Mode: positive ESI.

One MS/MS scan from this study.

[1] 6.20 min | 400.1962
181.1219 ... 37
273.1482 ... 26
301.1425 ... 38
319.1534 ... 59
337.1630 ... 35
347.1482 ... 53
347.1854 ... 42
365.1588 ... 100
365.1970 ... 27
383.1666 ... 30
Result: Likely formula C19H26O8 ([M+NH4]+, ion C19H30NO8+). Estimated probability 0.96.
Peak formulas, by exact mass: m/z 365.1588 C19H25O7+ (H2O + NH3 lost); m/z 347.1482 C19H23O6+ (2 H2O + NH3 lost); m/z 337.1630 C18H25O6+ (CH5NO2 lost); m/z 319.1534 C18H23O5+ (CH7NO3 lost); m/z 301.1425 C18H21O4+ (CH9NO4 lost); m/z 273.1482 C17H21O3+ (C2H9NO5 lost); m/z 181.1219 C11H17O2+
